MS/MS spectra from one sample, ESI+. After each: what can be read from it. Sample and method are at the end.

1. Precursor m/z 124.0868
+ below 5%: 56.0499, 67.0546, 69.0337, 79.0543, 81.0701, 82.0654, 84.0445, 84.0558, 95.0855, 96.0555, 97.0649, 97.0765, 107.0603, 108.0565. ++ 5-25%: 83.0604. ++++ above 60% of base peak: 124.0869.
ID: Ion formula C6H10N3+; adduct and structure open. Likely class: Diazines. RT 567 s.
Assigned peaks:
124.0869 C6H10N3+ (precursor)
108.0565 C5H6N3+ (loss of CH4)
107.0603 C6H7N2+ (loss of NH3)
97.0765 C5H9N2+ (loss of HCN)
96.0555 C4H6N3+ (loss of C2H4)
84.0558 C3H6N3+ (loss of C3H4)
83.0604 C4H7N2+ (loss of C2H3N)
82.0654 C5H8N+ (loss of CH2N2)
67.0546 C5H7+ (loss of CH3N3)
56.0499 C3H6N+ (loss of C3H4N2)

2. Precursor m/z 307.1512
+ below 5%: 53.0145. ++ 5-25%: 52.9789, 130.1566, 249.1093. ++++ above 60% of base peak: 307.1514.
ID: Ion formula C15H24NaO5+; adduct and structure open. RT 557 s.
Assigned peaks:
307.1514 C15H24NaO5+ (precursor)
249.1093 C12H18NaO4+ (loss of C3H6O)

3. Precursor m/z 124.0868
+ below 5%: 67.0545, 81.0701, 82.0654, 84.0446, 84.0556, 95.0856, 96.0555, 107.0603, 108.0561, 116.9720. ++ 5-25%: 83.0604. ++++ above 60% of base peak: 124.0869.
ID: Ion formula C6H10N3+; adduct and structure open. Likely class: Diazines. RT 537 s.
Assigned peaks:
124.0869 C6H10N3+ (precursor)
108.0561 C5H6N3+ (loss of CH4)
107.0603 C6H7N2+ (loss of NH3)
96.0555 C4H6N3+ (loss of C2H4)
84.0556 C3H6N3+ (loss of C3H4)
83.0604 C4H7N2+ (loss of C2H3N)
82.0654 C5H8N+ (loss of CH2N2)
67.0545 C5H7+ (loss of CH3N3)

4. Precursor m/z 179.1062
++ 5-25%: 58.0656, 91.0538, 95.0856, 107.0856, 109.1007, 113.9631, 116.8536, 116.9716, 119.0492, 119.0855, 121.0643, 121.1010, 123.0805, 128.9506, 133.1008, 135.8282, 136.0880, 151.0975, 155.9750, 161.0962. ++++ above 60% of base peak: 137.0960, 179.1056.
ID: Ion formula C11H15O2+; adduct and structure open. RT 488 s.
Assigned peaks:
179.1056 C11H15O2+ (precursor)
161.0962 C11H13O+ (loss of H2O)
137.0960 C9H13O+ (loss of C2H2O)
136.0880 C9H12O+•
133.1008 C10H13+ (loss of CH2O2)
123.0805 C8H11O+ (loss of C3H4O)
121.1010 C9H13+ (loss of C2H2O2)
121.0643 C8H9O+ (loss of C3H6O)
119.0855 C9H11+ (loss of C2H4O2)
119.0492 C8H7O+ (loss of C3H8O)
109.1007 C8H13+ (loss of C3H2O2)
107.0856 C8H11+ (loss of C3H4O2)
95.0856 C7H11+ (loss of C4H4O2)
91.0538 C7H7+ (loss of C4H8O2)

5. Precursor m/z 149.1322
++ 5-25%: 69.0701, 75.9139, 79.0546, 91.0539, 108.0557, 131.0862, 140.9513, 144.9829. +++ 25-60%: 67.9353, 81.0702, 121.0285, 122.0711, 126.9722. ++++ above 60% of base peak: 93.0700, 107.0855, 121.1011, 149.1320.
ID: Ion formula C11H17+; adduct and structure open. RT 470 s.
Assigned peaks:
149.1320 C11H17+ (precursor)
121.1011 C9H13+ (loss of C2H4)
107.0855 C8H11+ (loss of C3H6)
93.0700 C7H9+ (loss of C4H8)
91.0539 C7H7+ (loss of C4H10)
81.0702 C6H9+ (loss of C5H8)
79.0546 C6H7+ (loss of C5H10)
69.0701 C5H9+ (loss of C6H8)

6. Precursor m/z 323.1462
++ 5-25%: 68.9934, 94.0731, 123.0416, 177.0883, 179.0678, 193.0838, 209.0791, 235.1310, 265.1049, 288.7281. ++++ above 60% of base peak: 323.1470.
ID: C15H24NaO6+; most likely C15H24O6 as [M+Na]+. No structure assigned. RT 436 s.
Assigned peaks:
323.1470 C15H24NaO6+ (precursor)
265.1049 C12H18NaO5+ (loss of C3H6O)
235.1310 C12H20NaO3+ (loss of C3H4O3)
209.0791 C9H14NaO4+
193.0838 C9H14NaO3+
179.0678 C8H12NaO3+
177.0883 C9H14NaO2+
123.0416 C5H8NaO2+

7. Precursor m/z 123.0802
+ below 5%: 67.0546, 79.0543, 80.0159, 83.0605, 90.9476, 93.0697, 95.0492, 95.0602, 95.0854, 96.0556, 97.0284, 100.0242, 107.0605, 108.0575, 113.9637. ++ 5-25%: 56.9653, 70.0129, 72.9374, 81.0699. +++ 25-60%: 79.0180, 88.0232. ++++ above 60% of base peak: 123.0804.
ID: C8H11O+; most likely C8H10O as [M+H]+. No structure assigned. RT 474 s.
Assigned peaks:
123.0804 C8H11O+ (precursor)
95.0854 C7H11+ (loss of CO)
81.0699 C6H9+ (loss of C2H2O)
79.0180 C5H3O+ (loss of C3H8)
67.0546 C5H7+ (loss of C3H4O)

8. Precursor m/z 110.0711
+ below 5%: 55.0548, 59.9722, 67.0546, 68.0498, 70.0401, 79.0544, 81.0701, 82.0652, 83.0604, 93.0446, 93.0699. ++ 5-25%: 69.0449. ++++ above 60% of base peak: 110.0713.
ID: Ion formula C5H8N3+; adduct and structure open. RT 616 s.
Assigned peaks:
110.0713 C5H8N3+ (precursor)
93.0446 C5H5N2+ (loss of NH3)
83.0604 C4H7N2+ (loss of HCN)
69.0449 C3H5N2+ (loss of C2H3N)
68.0498 C4H6N+ (loss of CH2N2)
55.0548 C4H7+ (loss of CHN3)

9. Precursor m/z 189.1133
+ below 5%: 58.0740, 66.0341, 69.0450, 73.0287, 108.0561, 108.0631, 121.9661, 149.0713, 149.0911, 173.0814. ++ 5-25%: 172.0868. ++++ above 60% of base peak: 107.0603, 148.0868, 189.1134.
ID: Ion formula C10H13N4+; adduct and structure open. RT 709 s.
Assigned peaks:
189.1134 C10H13N4+ (precursor)
172.0868 C10H10N3+ (loss of NH3)
148.0868 C8H10N3+ (loss of C2H3N)
107.0603 C6H7N2+ (loss of C4H6N2)
66.0341 C4H4N+

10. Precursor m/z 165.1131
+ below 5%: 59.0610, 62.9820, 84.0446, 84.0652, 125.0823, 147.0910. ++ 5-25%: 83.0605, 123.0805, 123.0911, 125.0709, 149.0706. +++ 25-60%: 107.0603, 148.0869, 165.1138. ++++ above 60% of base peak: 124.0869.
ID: Ion formula C8H13N4+; adduct and structure open. RT 706 s.
Assigned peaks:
165.1138 C8H13N4+ (precursor)
148.0869 C8H10N3+ (loss of NH3)
124.0869 C6H10N3+ (loss of C2H3N)
123.0911 C7H11N2+ (loss of CH2N2)
107.0603 C6H7N2+ (loss of C2H6N2)
83.0605 C4H7N2+ (loss of C4H6N2)

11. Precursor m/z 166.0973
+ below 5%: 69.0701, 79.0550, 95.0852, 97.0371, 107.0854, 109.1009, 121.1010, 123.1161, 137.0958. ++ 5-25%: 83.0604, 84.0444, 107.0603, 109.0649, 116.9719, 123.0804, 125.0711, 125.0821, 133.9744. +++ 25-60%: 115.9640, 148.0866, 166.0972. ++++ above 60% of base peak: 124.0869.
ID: C8H12N3O+; most likely C8H11N3O as [M+H]+. No structure assigned. RT 542 s.
Assigned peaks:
166.0972 C8H12N3O+ (precursor)
148.0866 C8H10N3+ (loss of H2O)
125.0711 C6H9N2O+ (loss of C2H3N)
124.0869 C6H10N3+ (loss of C2H2O)
109.0649 C7H9O+ (loss of CH3N3)
107.0603 C6H7N2+ (loss of C2H5NO)
84.0444 C4H6NO+ (loss of C4H6N2)
83.0604 C4H7N2+ (loss of C4H5NO)

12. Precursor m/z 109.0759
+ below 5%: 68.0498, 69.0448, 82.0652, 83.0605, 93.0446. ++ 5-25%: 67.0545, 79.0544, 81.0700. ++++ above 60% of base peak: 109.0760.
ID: C6H9N2+; most likely C6H8N2 as [M+H]+. No structure assigned. RT 586 s.
Ranked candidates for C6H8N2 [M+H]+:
2,6-dimethylpyrazine, Cc1cncc(C)n1, p=14%
2,5-dimethylpyrazine, Cc1cnc(C)cn1, p=5%
not listed, p=81%
Assigned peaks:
109.0760 C6H9N2+ (precursor)
93.0446 C5H5N2+ (loss of CH4)
83.0605 C4H7N2+ (loss of C2H2)
82.0652 C5H8N+ (loss of HCN)
69.0448 C3H5N2+ (loss of C3H4)
68.0498 C4H6N+ (loss of C2H3N)
67.0545 C5H7+ (loss of CH2N2)

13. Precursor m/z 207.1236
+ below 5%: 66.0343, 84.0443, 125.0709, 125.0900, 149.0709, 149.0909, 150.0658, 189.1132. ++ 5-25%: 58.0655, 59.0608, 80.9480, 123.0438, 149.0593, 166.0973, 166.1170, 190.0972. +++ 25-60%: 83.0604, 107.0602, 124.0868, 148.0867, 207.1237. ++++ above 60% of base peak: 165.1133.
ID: Ion formula C10H15N4O+; adduct and structure open. RT 709 s.
Assigned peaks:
207.1237 C10H15N4O+ (precursor)
190.0972 C10H12N3O+ (loss of NH3)
166.0973 C8H12N3O+ (loss of C2H3N)
165.1133 C8H13N4+ (loss of C2H2O)
149.0709 C8H9N2O+ (loss of C2H6N2)
148.0867 C8H10N3+ (loss of C2H5NO)
125.0709 C6H9N2O+ (loss of C4H6N2)
124.0868 C6H10N3+ (loss of C4H5NO)
107.0602 C6H7N2+
84.0443 C4H6NO+
83.0604 C4H7N2+
59.0608 C2H7N2+
58.0655 C3H8N+

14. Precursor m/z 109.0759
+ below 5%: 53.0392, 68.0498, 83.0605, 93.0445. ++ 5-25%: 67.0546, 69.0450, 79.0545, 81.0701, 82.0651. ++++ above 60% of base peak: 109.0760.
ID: Ion formula C6H9N2+; adduct and structure open. RT 617 s.
Assigned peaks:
109.0760 C6H9N2+ (precursor)
93.0445 C5H5N2+ (loss of CH4)
83.0605 C4H7N2+ (loss of C2H2)
82.0651 C5H8N+ (loss of HCN)
69.0450 C3H5N2+ (loss of C3H4)
68.0498 C4H6N+ (loss of C2H3N)
67.0546 C5H7+ (loss of CH2N2)
53.0392 C4H5+ (loss of C2H4N2)

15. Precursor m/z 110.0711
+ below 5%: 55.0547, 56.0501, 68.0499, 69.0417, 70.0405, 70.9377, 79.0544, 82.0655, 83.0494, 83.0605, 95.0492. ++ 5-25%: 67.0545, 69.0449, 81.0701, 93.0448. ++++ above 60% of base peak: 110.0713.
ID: Ion formula C5H8N3+; adduct and structure open. RT 646 s.
Assigned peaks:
110.0713 C5H8N3+ (precursor)
93.0448 C5H5N2+ (loss of NH3)
83.0605 C4H7N2+ (loss of HCN)
69.0449 C3H5N2+ (loss of C2H3N)
68.0499 C4H6N+ (loss of CH2N2)
56.0501 C3H6N+ (loss of C2H2N2)
55.0547 C4H7+ (loss of CHN3)

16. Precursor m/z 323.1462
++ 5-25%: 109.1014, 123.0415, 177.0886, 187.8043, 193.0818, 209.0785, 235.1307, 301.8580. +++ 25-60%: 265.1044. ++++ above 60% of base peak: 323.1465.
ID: C15H24NaO6+; most likely C15H24O6 as [M+Na]+. No structure assigned. RT 466 s.
Assigned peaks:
323.1465 C15H24NaO6+ (precursor)
265.1044 C12H18NaO5+ (loss of C3H6O)
235.1307 C12H20NaO3+ (loss of C3H4O3)
209.0785 C9H14NaO4+
177.0886 C9H14NaO2+
123.0415 C5H8NaO2+
109.1014 C8H13+

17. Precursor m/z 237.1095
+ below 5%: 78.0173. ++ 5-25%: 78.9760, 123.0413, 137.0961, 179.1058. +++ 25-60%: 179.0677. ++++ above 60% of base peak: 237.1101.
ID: Ion formula C11H18NaO4+; adduct and structure open. RT 506 s.
Assigned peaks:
237.1101 C11H18NaO4+ (precursor)
179.1058 C11H15O2+ (loss of H3NaO2)
179.0677 C8H12NaO3+ (loss of C3H6O)
137.0961 C9H13O+
123.0413 C5H8NaO2+

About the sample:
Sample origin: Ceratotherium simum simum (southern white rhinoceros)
Instrument: Q Exactive
Study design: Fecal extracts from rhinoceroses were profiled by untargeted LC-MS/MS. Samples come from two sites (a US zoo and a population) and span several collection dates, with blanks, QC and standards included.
Run details: health: healthy; method: C18 reverse phase, positive ESI, Q Exactive; material: feces; extract: methanol-water (1:1); sex: male
Study: SD Zoo - Rhino fecal samples 2019
